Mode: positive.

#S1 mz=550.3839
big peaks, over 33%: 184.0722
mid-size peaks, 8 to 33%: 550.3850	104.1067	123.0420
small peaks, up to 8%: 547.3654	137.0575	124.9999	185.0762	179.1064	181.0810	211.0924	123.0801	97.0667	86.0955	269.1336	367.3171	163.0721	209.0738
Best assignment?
Lipid: LPC 20:1 (C28H56NO7P, [M+H]+). tR 446 s.
Peaks: 104.1067 = C5H14NO+; 123.0801 = C8H11O+; 124.9999 = C2H6O4P+; 179.1064 = C11H15O2+; 184.0722 = C5H15NO4P+; 550.3850 = precursor

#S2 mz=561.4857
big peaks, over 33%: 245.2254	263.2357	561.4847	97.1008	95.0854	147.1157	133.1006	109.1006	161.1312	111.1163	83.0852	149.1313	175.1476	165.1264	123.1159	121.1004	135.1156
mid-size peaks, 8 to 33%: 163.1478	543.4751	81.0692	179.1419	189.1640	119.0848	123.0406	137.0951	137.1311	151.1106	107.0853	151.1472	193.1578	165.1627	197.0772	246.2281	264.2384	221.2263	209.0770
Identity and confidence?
The ion is C36H65O4+. Class: Fatty Acyls. tR 482 s.
Peaks: 81.0692 = C6H9+; 83.0852 = C6H11+; 95.0854 = C7H11+; 97.1008 = C7H13+; 107.0853 = C8H11+; 109.1006 = C8H13+; 111.1163 = C8H15+; 119.0848 = C9H11+; 121.1004 = C9H13+; 123.1159 = C9H15+; 133.1006 = C10H13+; 135.1156 = C10H15+; 137.0951 = C9H13O+; 137.1311 = C10H17+; 147.1157 = C11H15+; 149.1313 = C11H17+; 151.1106 = C10H15O+; 151.1472 = C11H19+; 161.1312 = C12H17+; 163.1478 = C12H19+; 165.1264 = C11H17O+; 165.1627 = C12H21+; 175.1476 = C13H19+; 179.1419 = C12H19O+; 193.1578 = C13H21O+; 245.2254 = C18H29+; 263.2357 = C18H31O+; 543.4751 = C36H63O3+ (loss of H2O); 561.4847 = precursor

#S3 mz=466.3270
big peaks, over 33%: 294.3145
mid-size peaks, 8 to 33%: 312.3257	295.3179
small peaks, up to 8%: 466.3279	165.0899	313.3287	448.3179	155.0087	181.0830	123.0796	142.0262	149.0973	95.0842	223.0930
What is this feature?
Ion C23H49NO6P+, likely [M+H]+ of C23H48NO6P; structure open. Class: Glycerophospholipids. tR 439 s.
Peaks: 155.0087 = C3H8O5P+; 165.0899 = C10H13O2+; 294.3145 = C20H40N+ (loss of C3H9O6P); 312.3257 = C20H42NO+ (loss of C3H7O5P); 448.3179 = C23H47NO5P+ (loss of H2O); 466.3279 = precursor
Possible structures for C23H48NO6P [M+H]+ (probability): CCCCCCCCC=CCCCCCCCCNCCOP(=O)(O)OCC(O)CO (in silico): 0.09; none of these: 0.91

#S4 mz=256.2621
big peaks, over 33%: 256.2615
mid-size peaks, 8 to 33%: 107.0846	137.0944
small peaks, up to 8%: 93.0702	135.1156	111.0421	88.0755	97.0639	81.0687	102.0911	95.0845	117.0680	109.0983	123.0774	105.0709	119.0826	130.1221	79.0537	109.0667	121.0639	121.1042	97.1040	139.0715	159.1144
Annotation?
The ion is C16H34NO+. tR 470 s.
Peaks: 79.0537 = C6H7+ (loss of C10H27NO); 81.0687 = C6H9+ (loss of C10H25NO); 88.0755 = C4H10NO+ (loss of C12H24); 93.0702 = C7H9+ (loss of C9H25NO); 95.0845 = C7H11+ (loss of C9H23NO); 97.0639 = C6H9O+ (loss of C10H25N); 102.0911 = C5H12NO+ (loss of C11H22); 107.0846 = C8H11+ (loss of C8H23NO); 130.1221 = C7H16NO+ (loss of C9H18); 135.1156 = C10H15+ (loss of C6H19NO); 256.2615 = precursor
Possible structures for C16H33NO [M+H]+ (probability): Palmitamide, CCCCCCCCCCCCCCCC(N)=O: 0.08; N,N-dimethyltetradecanamide, CCCCCCCCCCCCCC(=O)N(C)C: 0.03; none of these: 0.89

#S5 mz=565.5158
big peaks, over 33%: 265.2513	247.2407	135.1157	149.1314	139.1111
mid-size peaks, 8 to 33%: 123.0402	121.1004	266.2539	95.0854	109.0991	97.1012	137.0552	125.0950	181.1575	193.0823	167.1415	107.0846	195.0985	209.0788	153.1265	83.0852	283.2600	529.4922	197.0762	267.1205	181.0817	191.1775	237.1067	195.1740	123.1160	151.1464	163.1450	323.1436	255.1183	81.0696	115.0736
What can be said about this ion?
The ion is C36H69O4+. Class: Fatty Acyls. tR 508 s.
Peaks: 81.0696 = C6H9+; 83.0852 = C6H11+; 95.0854 = C7H11+; 97.1012 = C7H13+; 107.0846 = C8H11+; 121.1004 = C9H13+; 123.1160 = C9H15+; 125.0950 = C8H13O+; 135.1157 = C10H15+; 139.1111 = C9H15O+; 149.1314 = C11H17+; 151.1464 = C11H19+; 153.1265 = C10H17O+; 167.1415 = C11H19O+; 181.1575 = C12H21O+; 191.1775 = C14H23+; 195.1740 = C13H23O+; 247.2407 = C18H31+; 265.2513 = C18H33O+

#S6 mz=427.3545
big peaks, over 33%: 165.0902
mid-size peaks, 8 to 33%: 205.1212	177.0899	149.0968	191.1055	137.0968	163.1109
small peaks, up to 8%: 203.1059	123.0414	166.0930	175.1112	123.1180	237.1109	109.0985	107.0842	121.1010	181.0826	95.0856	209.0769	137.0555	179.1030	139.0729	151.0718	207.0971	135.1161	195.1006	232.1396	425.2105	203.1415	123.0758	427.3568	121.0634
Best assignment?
The ion is C29H47O2+. Class: Prenol lipids. tR 493 s.
Peaks: 95.0856 = C7H11+; 107.0842 = C8H11+; 121.1010 = C9H13+; 163.1109 = C11H15O+; 165.0902 = C10H13O2+; 175.1112 = C12H15O+; 177.0899 = C11H13O2+; 191.1055 = C12H15O2+; 203.1059 = C13H15O2+; 205.1212 = C13H17O2+; 427.3568 = precursor
Possible structures for C29H46O2 [M+H]+ (probability): CC(C)=CCCC(C)=CCCC(C)CCCC1(C)CCc2c(C)c(O)c(C)c(C)c2O1: 0.48; none of these: 0.52

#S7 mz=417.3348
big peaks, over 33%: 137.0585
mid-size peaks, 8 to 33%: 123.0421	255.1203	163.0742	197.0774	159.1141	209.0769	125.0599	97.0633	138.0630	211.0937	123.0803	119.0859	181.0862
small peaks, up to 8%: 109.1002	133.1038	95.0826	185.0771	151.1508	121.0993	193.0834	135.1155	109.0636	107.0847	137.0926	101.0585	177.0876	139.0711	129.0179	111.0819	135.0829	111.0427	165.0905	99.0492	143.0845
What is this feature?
The ion is C27H45O3+. tR 449 s.
Peaks: 97.0633 = C6H9O+; 101.0585 = C5H9O2+; 107.0847 = C8H11+; 109.0636 = C7H9O+; 109.1002 = C8H13+; 111.0427 = C6H7O2+; 123.0803 = C8H11O+; 125.0599 = C7H9O2+; 135.1155 = C10H15+; 137.0585 = C8H9O2+; 143.0845 = C11H11+; 163.0742 = C10H11O2+; 165.0905 = C10H13O2+
Possible structures for C27H44O3 [M+H]+ (probability): Secalciferol, C=C1CCC(O)CC1=CC=C1CCCC2(C)C1CCC2C(C)CCC(O)C(C)(C)O: 0.11; none of these: 0.89

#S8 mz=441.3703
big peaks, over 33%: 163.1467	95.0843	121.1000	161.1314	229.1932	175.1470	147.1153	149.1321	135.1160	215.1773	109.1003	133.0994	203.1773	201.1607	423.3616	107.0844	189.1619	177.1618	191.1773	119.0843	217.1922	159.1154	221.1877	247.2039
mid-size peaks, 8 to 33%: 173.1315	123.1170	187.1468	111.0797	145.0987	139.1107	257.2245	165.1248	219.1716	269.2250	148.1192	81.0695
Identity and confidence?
The ion is C30H49O2+. Class: Prenol lipids. tR 444 s.
Peaks: 81.0695 = C6H9+; 95.0843 = C7H11+; 107.0844 = C8H11+; 109.1003 = C8H13+; 111.0797 = C7H11O+; 119.0843 = C9H11+; 121.1000 = C9H13+; 123.1170 = C9H15+; 135.1160 = C10H15+; 139.1107 = C9H15O+; 147.1153 = C11H15+; 149.1321 = C11H17+; 159.1154 = C12H15+; 161.1314 = C12H17+; 163.1467 = C12H19+; 173.1315 = C13H17+; 175.1470 = C13H19+; 187.1468 = C14H19+; 189.1619 = C14H21+; 215.1773 = C16H23+; 229.1932 = C17H25+; 247.2039 = C17H27O+ (loss of C13H22O); 257.2245 = C19H29+ (loss of C11H20O2); 269.2250 = C20H29+ (loss of C10H20O2); 423.3616 = C30H47O+ (loss of H2O)

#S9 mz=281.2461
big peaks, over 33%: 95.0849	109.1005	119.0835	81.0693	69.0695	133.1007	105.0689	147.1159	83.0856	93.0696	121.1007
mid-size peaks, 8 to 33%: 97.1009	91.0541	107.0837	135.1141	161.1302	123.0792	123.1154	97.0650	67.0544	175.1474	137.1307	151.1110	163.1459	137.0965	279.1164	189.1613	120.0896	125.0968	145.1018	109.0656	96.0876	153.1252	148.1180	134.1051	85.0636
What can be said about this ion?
The ion is C18H33O2+. Class: Fatty Acyls. tR 483 s.
Peaks: 67.0544 = C5H7+; 69.0695 = C5H9+; 81.0693 = C6H9+; 83.0856 = C6H11+ (loss of C12H22O2); 85.0636 = C5H9O+ (loss of C13H24O); 91.0541 = C7H7+ (loss of C11H26O2); 93.0696 = C7H9+ (loss of C11H24O2); 95.0849 = C7H11+ (loss of C11H22O2); 97.0650 = C6H9O+ (loss of C12H24O); 97.1009 = C7H13+ (loss of C11H20O2); 105.0689 = C8H9+ (loss of C10H24O2); 109.1005 = C8H13+ (loss of C10H20O2); 121.1007 = C9H13+ (loss of C9H20O2); 123.0792 = C8H11O+ (loss of C10H22O); 123.1154 = C9H15+ (loss of C9H18O2); 133.1007 = C10H13+ (loss of C8H20O2); 147.1159 = C11H15+ (loss of C7H18O2); 151.1110 = C10H15O+ (loss of C8H18O)

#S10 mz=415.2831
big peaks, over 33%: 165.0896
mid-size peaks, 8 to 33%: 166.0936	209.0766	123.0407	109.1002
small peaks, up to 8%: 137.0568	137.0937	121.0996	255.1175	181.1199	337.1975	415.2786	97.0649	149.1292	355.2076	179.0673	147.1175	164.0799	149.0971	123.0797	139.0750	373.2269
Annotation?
Unknown. tR 441 s.

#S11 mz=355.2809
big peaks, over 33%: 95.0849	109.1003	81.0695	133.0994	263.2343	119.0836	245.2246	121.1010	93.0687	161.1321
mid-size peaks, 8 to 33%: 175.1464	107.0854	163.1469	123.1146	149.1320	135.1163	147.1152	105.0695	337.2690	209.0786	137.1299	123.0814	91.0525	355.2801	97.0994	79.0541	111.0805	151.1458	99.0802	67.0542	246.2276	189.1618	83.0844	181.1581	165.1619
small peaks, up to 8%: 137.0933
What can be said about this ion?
The ion is C21H39O4+. tR 451 s.
Peaks: 67.0542 = C5H7+; 79.0541 = C6H7+; 81.0695 = C6H9+; 83.0844 = C6H11+; 93.0687 = C7H9+; 95.0849 = C7H11+; 99.0802 = C6H11O+; 105.0695 = C8H9+; 107.0854 = C8H11+; 109.1003 = C8H13+; 111.0805 = C7H11O+; 121.1010 = C9H13+; 135.1163 = C10H15+; 147.1152 = C11H15+; 149.1320 = C11H17+; 161.1321 = C12H17+ (loss of C9H22O4); 163.1469 = C12H19+ (loss of C9H20O4); 165.1619 = C12H21+ (loss of C9H18O4); 175.1464 = C13H19+ (loss of C8H20O4); 181.1581 = C12H21O+ (loss of C9H18O3); 189.1618 = C14H21+ (loss of C7H18O4); 245.2246 = C18H29+ (loss of C3H10O4); 263.2343 = C18H31O+ (loss of C3H8O3); 355.2801 = precursor

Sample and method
Source: Mus musculus
Instrument: maXis
Preparation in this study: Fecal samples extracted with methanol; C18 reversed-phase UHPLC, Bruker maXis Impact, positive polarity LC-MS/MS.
This injection: material: feces; method: C18 RP-UHPLC, positive mode, maXis Impact; extract: methanol
Title: SEED Mouse Fecal
